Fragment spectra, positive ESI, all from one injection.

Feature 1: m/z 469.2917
57.0340:42[C3H5O+] 57.0703:50[C4H9+] 69.0701:62[C5H9+] 71.0858:36 83.0855:77[C6H11+] 95.0856:34 97.1012:69[C7H13+] 98.9841:464[H4O4P+] 111.1168:38 155.0103:999[C3H8O5P+] 173.0209:152[C3H10O6P+] 229.0469:122[C6H14O7P+]
Best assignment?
Lipid LPG O-16:1 (C22H45O8P, [M+H]+); chains and positions are not fixed. Retention 395 s.

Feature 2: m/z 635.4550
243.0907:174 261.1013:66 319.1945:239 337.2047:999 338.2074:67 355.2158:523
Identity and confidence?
No annotation. Retention 394 s.

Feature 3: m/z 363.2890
57.0703:53[C4H9+] 69.0701:105[C5H9+] 83.0856:77[C6H11+] 91.9125:67 97.1014:63[C7H13+] 123.0440:999[C7H7O2+] 149.0597:271[C9H9O2+] 163.0755:703[C10H11O2+] 209.7583:64 312.9664:69 345.2788:96[C23H37O2+] 363.2893:143[C23H39O3+ (precursor)]
What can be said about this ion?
The ion is C23H39O3+. Retention 406 s.

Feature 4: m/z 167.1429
55.0548:277[C4H7+] 56.9651:23 57.0341:94[C3H5O+] 57.0703:83[C4H9+] 67.0547:152[C5H7+] 69.0702:570[C5H9+] 71.0496:106[C4H7O+] 79.0543:82[C6H7+] 81.0700:253[C6H9+] 83.0493:147[C5H7O+] 83.0857:513[C6H11+] 84.9598:281 85.0648:50[C5H9O+] 93.0699:330[C7H9+] 95.0855:274[C7H11+] 97.0648:281[C6H9O+] 97.1013:116[C7H13+] 102.9703:42 107.0855:289[C8H11+] 109.1012:213[C8H13+] 111.0804:207[C7H11O+] 121.1010:195[C9H13+] 123.1166:76[C9H15+] 125.0966:81[C8H13O+] 149.1325:741[C11H17+] 150.1356:41 167.1431:999[C11H19O+ (precursor)]
Which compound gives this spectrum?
The ion is C11H19O+. Retention 418 s.

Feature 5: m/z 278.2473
50.0113:43 64.9781:50 67.0546:71[C5H7+] 80.9480:204 91.9107:74 93.0698:74[C7H9+] 95.0855:87[C7H11+] 105.0698:55[C8H9+] 110.0601:266[C6H8NO+] 232.9575:47 234.0669:49 250.2532:89[C17H32N+] 271.0575:62 278.2477:999[C18H32NO+ (precursor)]
Identity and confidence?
The ion is C18H32NO+. Retention 402 s.

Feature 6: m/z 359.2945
67.0547:138[C5H7+] 69.0702:57[C5H9+] 79.0544:54[C6H7+] 81.0700:688[C6H9+] 83.0856:65[C6H11+] 93.0699:246[C7H9+] 95.0855:569[C7H11+] 107.0855:348[C8H11+] 109.1013:386[C8H13+] 119.0857:76[C9H11+] 121.1012:547[C9H13+] 123.1168:151[C9H15+] 133.1013:233[C10H13+] 135.1168:769[C10H15+] 147.1169:182[C11H15+] 149.1325:631[C11H17+] 153.0907:85[C9H13O2+] 161.1327:79[C12H17+] 163.1480:212[C12H19+] 175.1487:72[C13H19+] 177.1274:201[C12H17O+] 177.1635:97[C13H21+] 181.1221:89[C11H17O2+] 195.1382:220[C12H19O2+] 209.1541:55[C13H21O2+] 235.1694:162[C15H23O2+] 263.1993:76 359.2950:999[C24H39O2+ (precursor)]
Annotation?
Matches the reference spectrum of Lithocholic acid. Formula C24H40O3, ion [M+H-H2O]+, structure CC(CCC(=O)O)C1CCC2C3CCC4CC(O)CCC4(C)C3CCC12C. (Lipids and lipid-like molecules > Steroids and steroid derivatives). Retention 403 s.

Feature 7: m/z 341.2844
57.0704:39[C4H9+] 67.0546:45[C5H7+] 81.0700:157[C6H9+] 85.0650:53[C5H9O+] 93.0699:51[C7H9+] 95.0855:148[C7H11+] 109.1012:149[C8H13+] 121.1012:54[C9H13+] 123.1166:50[C9H15+] 133.1018:48[C10H13+] 135.1169:169[C10H15+] 147.1166:59[C11H15+] 149.1324:61[C11H17+] 159.1176:45[C12H15+] 161.1330:66[C12H17+] 163.1481:61[C12H19+] 173.1328:47[C13H17+] 175.1481:85[C13H19+] 187.1484:86[C14H19+] 189.1641:42[C14H21+] 199.1476:91[C15H19+] 213.1627:126 227.1797:170[C17H23+] 229.1954:50[C17H25+] 241.1980:46 243.2106:51[C18H27+] 323.2732:748[C24H35+] 341.2829:999[C24H37O+ (precursor)]
Best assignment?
The ion is C24H37O+. Class: Steroids and steroid derivatives. Retention 403 s.
Possible structures (probability): 0.04 CC(CCC=O)C1CCC2C3CCC4CC(O)CCC4(C)C3=CCC12C as [M+H-H2O]+ | 0.03 CC(=O)CCCC1CCC2C3CC=C4CC(O)CCC4(C)C3CCC12C as [M+H-H2O]+ | 0.03 Lithocholic acid, CC(CCC(=O)O)C1CCC2C3CCC4CC(O)CCC4(C)C3CCC12C as [M+H-2H2O]+ | 0.90 other

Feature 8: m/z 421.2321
81.0700:18[C6H9+] 97.8986:18 105.8588:18 146.9815:439[C2H5NaO4P+] 153.1413:18 165.0911:43[C10H13O2+] 203.0441:81[C6H13NaO4P+] 221.0548:148[C6H15NaO5P+] 317.0022:19 321.1426:313[C12H27NaO6P+] 421.2327:999[C18H39NaO7P+ (precursor)]
What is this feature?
Likely formula C18H39O7P ([M+Na]+, ion C18H39NaO7P+). Class: Organic phosphoric acids and derivatives. Retention 394 s.
Possible structures for C18H39O7P [M+Na]+ (probability): 0.17 Tri(butoxyethyl)phosphate, CCCCOCCOP(=O)(OCCOCCCC)OCCOCCCC | 0.83 other

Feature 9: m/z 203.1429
81.0701:374[C6H9+] 91.0540:165[C7H7+] 93.0702:167[C7H9+] 95.0856:690[C7H11+] 96.9998:86 105.0699:544[C8H9+] 107.0856:466[C8H11+] 109.1012:427[C8H13+] 111.8476:81 111.9683:580 117.0697:134[C9H9+] 119.0854:532[C9H11+] 121.1011:137[C9H13+] 129.9787:139 133.1012:767[C10H13+] 143.0854:542[C11H11+] 145.1013:170[C11H13+] 147.1167:712[C11H15+] 157.1014:431[C12H13+] 159.1170:429[C12H15+] 161.0963:122[C11H13O+] 161.1329:226[C12H17+] 175.1476:686[C13H19+] 185.1321:875[C14H17+] 203.1432:999[C14H19O+ (precursor)]
Which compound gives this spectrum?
The ion is C14H19O+. Retention 412 s.

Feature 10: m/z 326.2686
57.0705:46[C4H9+] 67.0545:49[C5H7+] 69.0702:181[C5H9+] 76.0395:999[C2H6NO2+] 79.0546:56[C6H7+] 81.0700:207[C6H9+] 83.0855:103[C6H11+] 91.9118:56 93.0698:62[C7H9+] 95.0855:203[C7H11+] 97.1013:185[C7H13+] 107.0855:94[C8H11+] 109.1011:84[C8H13+] 111.1171:69[C8H15+] 121.1012:190[C9H13+] 123.1171:51[C9H15+] 135.1165:222[C10H15+] 233.2259:81[C17H29+] 234.0563:51 251.2371:57[C17H31O+] 326.2697:244[C19H36NO3+ (precursor)]
What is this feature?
The ion is C19H36NO3+. Class: Carboxylic acids and derivatives. Retention 408 s.

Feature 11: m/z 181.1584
55.0547:409[C4H7+] 56.9652:34 57.0338:64[C3H5O+] 57.0703:80[C4H9+] 67.0546:134[C5H7+] 69.0702:460[C5H9+] 71.0495:96[C4H7O+] 79.0543:104[C6H7+] 81.0701:395[C6H9+] 83.0494:150[C5H7O+] 83.0857:554[C6H11+] 85.0649:69[C5H9O+] 93.0697:206[C7H9+] 95.0854:307[C7H11+] 97.0648:273[C6H9O+] 97.1012:349[C7H13+] 107.0855:371[C8H11+] 109.1014:159[C8H13+] 111.0802:152[C7H11O+] 116.9720:359 121.1011:240[C9H13+] 123.1167:79[C9H15+] 125.0960:91[C8H13O+] 135.1168:76[C10H15+] 139.9882:111 140.0682:56 163.1481:684[C12H19+] 181.1586:999[C12H21O+ (precursor)]
Annotation?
The ion is C12H21O+. Retention 417 s.

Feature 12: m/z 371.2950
81.0701:389[C6H9+] 95.0854:321[C7H11+] 105.0698:98[C8H9+] 107.0858:129[C8H11+] 109.1012:373[C8H13+] 119.0851:102[C9H11+] 121.1014:314[C9H13+] 133.1013:231[C10H13+] 135.1169:258[C10H15+] 147.1169:238[C11H15+] 149.1327:215[C11H17+] 159.1168:80[C12H15+] 161.1331:138[C12H17+] 163.1474:103[C12H19+] 173.1336:75 175.1482:223[C13H19+] 187.1487:91[C14H19+] 189.1632:72[C14H21+] 201.1636:104[C15H21+] 211.1472:74[C16H19+] 215.1800:239[C16H23+] 229.1958:86[C17H25+] 235.1696:100[C15H23O2+] 243.1735:74[C17H23O+] 261.1853:111[C17H25O2+] 289.2173:76[C19H29O2+] 321.2560:72 371.2950:999[C25H39O2+ (precursor)]
What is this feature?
The ion is C25H39O2+. Class: Steroids and steroid derivatives. Retention 403 s.

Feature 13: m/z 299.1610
55.0547:561[C4H7+] 57.0704:922[C4H9+ (piece *CCCC)] 76.9181:70 83.0855:433[C6H11+] 91.9111:101 98.9843:269[H4O4P+] 101.0961:657[C6H13O+ (piece *CCOCCCC)] 143.0098:296[C2H8O5P+] 179.0337:115 199.0731:999[C6H16O5P+ (piece *OP(=O)(O)OCCOCCCC)] 234.1142:74
Annotation?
Bis(2-butoxyethyl) hydrogen phosphate, C12H27O6P, [M+H]+, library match (level 2). SMILES CCCCOCCOP(=O)(O)OCCOCCCC. Retention 394 s.

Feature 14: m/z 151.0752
58.0288:22 65.8995:23 67.0546:118[C5H7+] 81.0700:28[C6H9+] 95.0855:212[C7H11+] 123.0805:344[C8H11O+] 151.0755:999[C9H11O2+ (precursor)]
Annotation?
The ion is C9H11O2+. May be an in-source fragment. Retention 414 s.

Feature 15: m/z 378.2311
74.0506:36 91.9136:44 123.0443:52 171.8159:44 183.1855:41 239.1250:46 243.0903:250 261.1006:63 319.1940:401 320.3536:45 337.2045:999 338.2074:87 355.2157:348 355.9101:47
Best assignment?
No annotation. Retention 395 s.

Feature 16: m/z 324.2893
62.0605:999[C2H8NO+] 67.0546:65[C5H7+] 69.0702:39 81.0701:103[C6H9+] 83.0856:37 95.0856:102[C7H11+] 109.1015:56[C8H13+] 306.2783:38 324.2898:180[C20H38NO2+ (precursor)]
Which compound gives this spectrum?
Lipid NAE 18:2 (C20H37NO2, [M+H]+); chains and positions are not fixed. Retention 415 s.

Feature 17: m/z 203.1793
52.9074:60 71.9913:67 95.0855:510[C7H11+] 105.0700:137[C8H9+] 107.0853:91[C8H11+] 109.1015:154[C8H13+] 111.9683:166 119.0856:424[C9H11+] 121.1013:81[C9H13+] 129.9791:77 133.1013:350[C10H13+] 143.0861:77 147.1166:455[C11H15+] 161.1323:154[C12H17+] 175.1482:102[C13H19+] 203.1797:999[C15H23+ (precursor)]
Which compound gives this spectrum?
The ion is C15H23+. Retention 415 s.

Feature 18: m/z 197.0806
52.0480:27 74.9157:23 102.8878:26 108.0804:23 111.0443:37[C6H7O2+] 113.9636:148 114.9660:42 123.0808:56[C8H11O+] 123.9478:27 131.9744:54 136.0514:27 137.0598:107[C8H9O2+] 151.0753:374[C9H11O2+] 154.0625:515[C8H10O3+•] 169.0861:309[C9H13O3+] 173.9315:25 182.0573:217[C9H10O4+•] 197.0807:999[C10H13O4+ (precursor)]
Which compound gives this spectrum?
Likely formula C10H12O4 ([M+H]+, ion C10H13O4+). Retention 401 s.
Possible structures for C10H12O4 [M+H]+ (probability): 0.07 2,6-dimethoxy-3,5-dimethylcyclohexa-2,5-diene-1,4-dione, COC1=C(C)C(=O)C(C)=C(OC)C1=O | 0.05 Aurantiogliocladin, COC1=C(OC)C(=O)C(C)=C(C)C1=O | 0.04 4,5-dimethoxy-3,6-dimethylcyclohexa-3,5-diene-1,2-dione, COC1=C(C)C(=O)C(=O)C(C)=C1OC | 0.84 other

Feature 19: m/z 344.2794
69.0702:141[C5H9+] 76.0395:999[C2H6NO2+] 81.0700:55[C6H9+] 83.0856:145[C6H11+] 95.0857:72[C7H11+] 97.1011:69[C7H13+] 121.1011:134[C9H13+] 135.1171:39 233.2258:68[C17H29+] 306.3180:34 326.2687:197[C19H36NO3+] 331.3477:33
Annotation?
The ion is C19H38NO4+. Class: Carboxylic acids and derivatives. Retention 405 s.

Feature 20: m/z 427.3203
81.0701:48[C6H9+] 85.0284:52[C4H5O2+] 95.0856:72[C7H11+] 107.0854:32 109.1012:70[C8H13+] 121.1013:38 133.1012:36 135.1168:134[C10H15+] 149.1325:38 151.0754:999[C9H11O2+] 152.0786:45 165.0909:63[C10H13O2+] 189.0907:34 191.1066:194[C12H15O2+] 203.1794:33 341.2479:44[C23H33O2+]
Best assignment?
The ion is C28H43O3+. Class: Prenol lipids. Retention 414 s.

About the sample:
Organism: Mus musculus
MS platform: Q Exactive
Preparation in this study: Fecal pellets extracted in 50% methanol with bead homogenization, dried and resuspended in 50% methanol with sulfadimethoxine. Injected 5 uL on a C18 Kinetex column, water/acetonitrile with formic acid, Q Exactive positive mode DDA.
Sample: time: day -1; treatment: heat-killed Mycobacterium vaccae immunization (vs vehicle); setting: normal light:dark cycle; strain: C57BL/6N; method: C18 reverse phase, positive mode, Q Exactive; social defeat: SHC; latitude and longitude as deposited: 40.10 N, 107.25 W; material: feces
Dataset: ONR Primary - Stool
Tags: GNPS, stool, sleep, metabolomics
